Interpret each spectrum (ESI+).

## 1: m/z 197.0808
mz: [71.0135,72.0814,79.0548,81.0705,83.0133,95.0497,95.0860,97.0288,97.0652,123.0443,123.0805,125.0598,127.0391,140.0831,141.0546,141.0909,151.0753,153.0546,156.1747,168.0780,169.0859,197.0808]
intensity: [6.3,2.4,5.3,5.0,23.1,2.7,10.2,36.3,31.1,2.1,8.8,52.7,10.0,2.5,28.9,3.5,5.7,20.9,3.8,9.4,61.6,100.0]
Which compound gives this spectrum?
The ion is C10H13O4+. (p = 1.00). RT 9.4 min.

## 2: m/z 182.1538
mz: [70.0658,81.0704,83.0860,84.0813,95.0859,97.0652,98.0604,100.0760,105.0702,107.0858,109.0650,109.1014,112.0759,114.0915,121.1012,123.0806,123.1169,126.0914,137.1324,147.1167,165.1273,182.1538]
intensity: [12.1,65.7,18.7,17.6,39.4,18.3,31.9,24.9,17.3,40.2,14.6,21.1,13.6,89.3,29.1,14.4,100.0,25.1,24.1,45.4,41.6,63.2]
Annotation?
The ion is C11H20NO+. (p = 0.99). RT 9.4 min.

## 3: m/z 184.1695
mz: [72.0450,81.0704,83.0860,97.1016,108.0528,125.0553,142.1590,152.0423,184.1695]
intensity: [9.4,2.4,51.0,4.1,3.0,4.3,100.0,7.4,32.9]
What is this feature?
Ion C11H22NO+, likely [M+H]+ of C11H21NO; structure open. (p = 0.95). RT 9.4 min.
Possible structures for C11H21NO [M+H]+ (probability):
  N-non-8-enylacetamide, C=CCCCCCCCNC(C)=O 0.18
  something else 0.82

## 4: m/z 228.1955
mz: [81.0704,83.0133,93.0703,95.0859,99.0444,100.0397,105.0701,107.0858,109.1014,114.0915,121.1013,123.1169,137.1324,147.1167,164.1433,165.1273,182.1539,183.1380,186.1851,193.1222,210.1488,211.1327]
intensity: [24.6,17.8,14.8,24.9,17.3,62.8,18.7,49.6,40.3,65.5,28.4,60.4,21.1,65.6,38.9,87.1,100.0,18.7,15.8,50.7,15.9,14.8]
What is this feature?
The ion is C13H26NO2+. (p = 0.97). RT 9.4 min.

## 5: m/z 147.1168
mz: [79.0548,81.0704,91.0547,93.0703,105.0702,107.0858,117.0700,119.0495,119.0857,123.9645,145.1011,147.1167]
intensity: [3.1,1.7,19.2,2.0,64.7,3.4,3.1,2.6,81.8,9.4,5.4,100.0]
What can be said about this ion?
The ion is C11H15+. (p = 1.00) Possibly an in-source product of scan 2. RT 9.4 min.

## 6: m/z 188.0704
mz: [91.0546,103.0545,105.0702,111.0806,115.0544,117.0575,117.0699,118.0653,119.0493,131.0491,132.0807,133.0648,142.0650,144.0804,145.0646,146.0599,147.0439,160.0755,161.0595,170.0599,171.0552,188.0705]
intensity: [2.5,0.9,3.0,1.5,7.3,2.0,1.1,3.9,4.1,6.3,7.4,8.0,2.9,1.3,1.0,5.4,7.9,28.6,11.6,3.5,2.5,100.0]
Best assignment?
Assigned ions: 161.0595 C10H9O2+, 160.0755 C10H10NO+, 133.0648 C9H9O+. The ion is C11H10NO2+. (p = 1.00). RT 9.5 min.

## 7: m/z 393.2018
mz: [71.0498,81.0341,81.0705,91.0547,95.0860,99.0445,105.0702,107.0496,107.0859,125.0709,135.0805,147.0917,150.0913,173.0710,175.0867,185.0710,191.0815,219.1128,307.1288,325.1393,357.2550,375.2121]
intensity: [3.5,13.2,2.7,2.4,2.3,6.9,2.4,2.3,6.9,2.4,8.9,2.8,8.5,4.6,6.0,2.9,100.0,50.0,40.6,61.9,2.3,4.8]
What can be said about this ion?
Ion C20H29N2O6+, likely [M+H]+ of C20H28N2O6; structure open. Class: Diazanaphthalenes. (p = 0.92). RT 9.5 min.
Possible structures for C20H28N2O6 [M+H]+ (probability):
  CC(C)=CCn1c(=O)c(=O)n(CC(O)C(O)C(O)CO)c2cc(C)c(C)cc21 0.45
  Hunanamycin A, Cc1cc2c3c(c1C)C(C)(C)CCn3c(=O)c(=O)n2CC(O)C(O)C(O)CO 0.26
  something else 0.29

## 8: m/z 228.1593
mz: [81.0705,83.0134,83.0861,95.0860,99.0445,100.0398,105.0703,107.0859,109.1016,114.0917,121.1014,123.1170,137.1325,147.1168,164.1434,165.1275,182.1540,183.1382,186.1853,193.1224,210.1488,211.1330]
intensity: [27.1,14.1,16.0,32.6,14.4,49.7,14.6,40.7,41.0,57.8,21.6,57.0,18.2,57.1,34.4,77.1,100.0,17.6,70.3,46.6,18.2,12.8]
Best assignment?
The ion is C12H22NO3+. (p = 1.00). RT 9.5 min.

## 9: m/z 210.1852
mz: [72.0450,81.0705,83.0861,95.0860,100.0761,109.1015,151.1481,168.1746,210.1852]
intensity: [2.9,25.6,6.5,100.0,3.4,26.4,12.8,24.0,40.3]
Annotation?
Fragment formulas: 168.1746 C11H22N+, 151.1481 C11H19+, 109.1015 C8H13+, 95.0860 C7H11+, 83.0861 C6H11+, 81.0705 C6H9+. The ion is C13H24NO+. (p = 1.00). RT 9.5 min.

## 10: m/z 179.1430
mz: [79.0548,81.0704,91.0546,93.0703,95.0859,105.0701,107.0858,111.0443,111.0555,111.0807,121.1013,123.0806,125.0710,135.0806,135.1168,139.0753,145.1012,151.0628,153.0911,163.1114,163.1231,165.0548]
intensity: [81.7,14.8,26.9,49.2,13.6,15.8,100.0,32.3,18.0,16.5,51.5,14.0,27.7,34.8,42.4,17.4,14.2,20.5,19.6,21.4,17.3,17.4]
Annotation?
Assigned ions: 121.1013 C9H13+, 107.0858 C8H11+, 79.0548 C6H7+. The ion is C12H19O+. (p = 1.00). RT 9.5 min.

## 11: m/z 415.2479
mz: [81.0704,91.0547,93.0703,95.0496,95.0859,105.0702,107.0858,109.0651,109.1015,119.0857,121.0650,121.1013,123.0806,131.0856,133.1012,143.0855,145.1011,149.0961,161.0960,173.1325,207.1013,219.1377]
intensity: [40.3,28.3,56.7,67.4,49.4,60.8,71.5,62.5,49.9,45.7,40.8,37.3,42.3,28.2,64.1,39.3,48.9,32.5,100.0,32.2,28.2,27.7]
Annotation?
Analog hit: Atranone B | COC1=C(C(C)C)C2CC=C(C)C3OC(C)(O)C4C(=O)OC(=C(C)CCC2(C)OC1=O)C34 | [M+H]+ | delta -31.9898 | -O2. Ion C25H35O5+, neutral C25H34O5. The scaffold is a hypothesis. RT 9.5 min.

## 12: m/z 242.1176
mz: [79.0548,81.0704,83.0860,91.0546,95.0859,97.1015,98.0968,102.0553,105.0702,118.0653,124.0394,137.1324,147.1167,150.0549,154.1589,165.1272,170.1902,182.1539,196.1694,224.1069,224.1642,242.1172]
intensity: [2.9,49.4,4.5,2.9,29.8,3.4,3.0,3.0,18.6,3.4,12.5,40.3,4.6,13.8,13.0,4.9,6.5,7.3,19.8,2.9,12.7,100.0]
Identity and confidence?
Ion C15H16NO2+, likely [M+H]+ of C15H15NO2; structure open. (p = 0.97). RT 9.6 min.

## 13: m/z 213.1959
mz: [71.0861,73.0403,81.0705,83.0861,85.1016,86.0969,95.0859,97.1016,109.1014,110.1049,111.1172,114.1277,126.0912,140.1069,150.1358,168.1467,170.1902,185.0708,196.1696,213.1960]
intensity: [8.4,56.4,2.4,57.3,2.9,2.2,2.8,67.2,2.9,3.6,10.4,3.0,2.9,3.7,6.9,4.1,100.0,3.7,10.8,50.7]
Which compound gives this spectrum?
Fragments: 170.1902 C11H24N+, 97.1016 C7H13+. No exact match. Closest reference: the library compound, CCCC1CCC2C(CCC(O)C2C)N1 ([M+H]+ 212.2009), shifted by +0.9952 (+N -CH). Ion C12H25N2O+, neutral C12H24N2O. The link is tentative. RT 9.6 min.

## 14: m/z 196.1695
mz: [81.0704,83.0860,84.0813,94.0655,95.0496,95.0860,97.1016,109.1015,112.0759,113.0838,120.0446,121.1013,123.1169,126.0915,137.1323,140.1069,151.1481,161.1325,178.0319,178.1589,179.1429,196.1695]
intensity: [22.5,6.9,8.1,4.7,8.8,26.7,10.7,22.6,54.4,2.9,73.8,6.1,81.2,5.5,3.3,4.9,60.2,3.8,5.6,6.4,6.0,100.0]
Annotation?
The ion is C12H22NO+. May be an in-source fragment. (p = 1.00). RT 9.6 min.

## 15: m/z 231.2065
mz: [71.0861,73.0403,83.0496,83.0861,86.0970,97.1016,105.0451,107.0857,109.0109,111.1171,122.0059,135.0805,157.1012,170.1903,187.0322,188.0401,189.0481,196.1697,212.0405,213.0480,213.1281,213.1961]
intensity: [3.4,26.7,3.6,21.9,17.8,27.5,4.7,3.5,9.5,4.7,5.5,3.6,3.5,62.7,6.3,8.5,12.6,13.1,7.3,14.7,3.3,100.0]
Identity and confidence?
Main product ions: 213.1961 C12H25N2O+, 170.1903 C11H24N+, 97.1016 C7H13+, 73.0403 C2H5N2O+. Ion C12H27N2O2+, likely [M+H]+ of C12H26N2O2; structure open. (p = 0.96). RT 9.6 min.
Possible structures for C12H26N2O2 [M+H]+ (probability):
  NC(=O)NCCCCCCCCCCCO (in silico) 0.18
  something else 0.82

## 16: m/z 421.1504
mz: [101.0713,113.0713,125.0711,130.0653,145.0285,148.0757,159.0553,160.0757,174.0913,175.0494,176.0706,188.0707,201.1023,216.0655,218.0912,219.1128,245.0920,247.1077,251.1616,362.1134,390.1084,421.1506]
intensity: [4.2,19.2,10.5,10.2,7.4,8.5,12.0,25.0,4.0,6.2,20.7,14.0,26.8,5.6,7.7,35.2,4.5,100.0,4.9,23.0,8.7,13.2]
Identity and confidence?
The ion is C22H21N4O5+. Class: Carboxylic acids and derivatives. (p = 1.00). RT 9.7 min.

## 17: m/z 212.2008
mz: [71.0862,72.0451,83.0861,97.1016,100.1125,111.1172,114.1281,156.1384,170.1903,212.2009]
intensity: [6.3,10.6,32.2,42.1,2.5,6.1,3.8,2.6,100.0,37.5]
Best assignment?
Ion C13H26NO+, likely [M+H]+ of C13H25NO; structure open. (p = 0.92). RT 9.8 min.
Possible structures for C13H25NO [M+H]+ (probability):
  N-undec-10-enylacetamide, C=CCCCCCCCCCNC(C)=O 0.36
  something else 0.64

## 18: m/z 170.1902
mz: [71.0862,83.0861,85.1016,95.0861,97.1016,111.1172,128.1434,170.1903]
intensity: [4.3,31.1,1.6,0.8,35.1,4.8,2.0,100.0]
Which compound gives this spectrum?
The ion is C11H24N+. (p = 1.00). RT 9.8 min.

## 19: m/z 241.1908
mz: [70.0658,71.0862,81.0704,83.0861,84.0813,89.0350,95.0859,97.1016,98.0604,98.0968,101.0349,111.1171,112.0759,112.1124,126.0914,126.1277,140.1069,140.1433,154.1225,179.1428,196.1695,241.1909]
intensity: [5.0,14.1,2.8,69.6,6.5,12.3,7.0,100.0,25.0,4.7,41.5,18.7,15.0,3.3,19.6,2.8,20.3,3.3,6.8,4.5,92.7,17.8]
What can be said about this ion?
Best ion formula, uncertain: C13H25N2O2+. Class: Carboxylic acids and derivatives. (p = 0.85). RT 9.8 min.

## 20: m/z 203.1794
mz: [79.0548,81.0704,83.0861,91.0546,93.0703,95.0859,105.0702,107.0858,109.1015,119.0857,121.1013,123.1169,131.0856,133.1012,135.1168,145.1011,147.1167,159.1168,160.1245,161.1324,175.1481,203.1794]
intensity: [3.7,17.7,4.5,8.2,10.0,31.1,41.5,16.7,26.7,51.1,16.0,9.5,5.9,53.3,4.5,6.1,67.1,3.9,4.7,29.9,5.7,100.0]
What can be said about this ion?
The ion is C15H23+. (p = 1.00). RT 9.8 min.

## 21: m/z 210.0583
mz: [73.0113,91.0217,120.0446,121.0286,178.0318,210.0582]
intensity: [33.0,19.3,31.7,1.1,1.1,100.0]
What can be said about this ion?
Fragment formulas: 120.0446 C7H6NO+, 91.0217 C3H7OS+, 73.0113 C3H5S+. [M+H]+, C10H11NO2S, OCC1CSC(c2ccccc2O)=N1, Aerugine [level 2]. Class: Benzenoids / Phenols. RT 9.8 min.

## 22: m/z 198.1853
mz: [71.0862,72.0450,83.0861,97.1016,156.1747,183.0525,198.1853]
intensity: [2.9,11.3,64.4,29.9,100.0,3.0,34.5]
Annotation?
Assigned ions: 156.1747 C10H22N+, 97.1016 C7H13+, 83.0861 C6H11+. The ion is C12H24NO+. (p = 1.00). RT 9.8 min.

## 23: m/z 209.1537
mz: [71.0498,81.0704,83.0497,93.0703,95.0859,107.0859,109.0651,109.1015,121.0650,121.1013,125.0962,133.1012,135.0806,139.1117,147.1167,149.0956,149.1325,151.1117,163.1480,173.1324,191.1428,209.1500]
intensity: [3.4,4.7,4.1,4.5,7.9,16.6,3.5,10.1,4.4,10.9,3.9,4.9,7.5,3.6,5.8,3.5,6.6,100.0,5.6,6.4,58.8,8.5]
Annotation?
The ion is C13H21O2+. (p = 1.00). RT 9.8 min.

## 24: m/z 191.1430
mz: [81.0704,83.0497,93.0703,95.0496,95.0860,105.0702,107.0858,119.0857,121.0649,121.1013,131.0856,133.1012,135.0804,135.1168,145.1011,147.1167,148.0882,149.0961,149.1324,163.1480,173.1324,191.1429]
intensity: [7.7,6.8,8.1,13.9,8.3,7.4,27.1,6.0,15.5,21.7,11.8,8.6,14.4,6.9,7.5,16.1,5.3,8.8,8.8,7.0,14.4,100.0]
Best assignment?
The ion is C13H19O+. (p = 1.00) Co-elutes with scan 23, which gives this ion as a fragment: possibly formed in the source. RT 9.8 min.

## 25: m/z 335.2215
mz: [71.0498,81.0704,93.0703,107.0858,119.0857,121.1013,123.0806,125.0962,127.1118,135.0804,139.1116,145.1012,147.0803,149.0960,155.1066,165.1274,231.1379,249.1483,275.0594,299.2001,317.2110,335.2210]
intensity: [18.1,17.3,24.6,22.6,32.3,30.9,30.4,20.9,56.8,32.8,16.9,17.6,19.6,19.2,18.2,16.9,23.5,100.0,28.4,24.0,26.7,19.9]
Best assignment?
The ion is C20H31O4+. (p = 1.00). RT 9.8 min.

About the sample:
Source: Streptomyces scabiei
MS platform: Q Exactive
This injection: medium: modified MYM agar; extract: ethyl acetate; genotype: wild type; strain: 87.22
Project: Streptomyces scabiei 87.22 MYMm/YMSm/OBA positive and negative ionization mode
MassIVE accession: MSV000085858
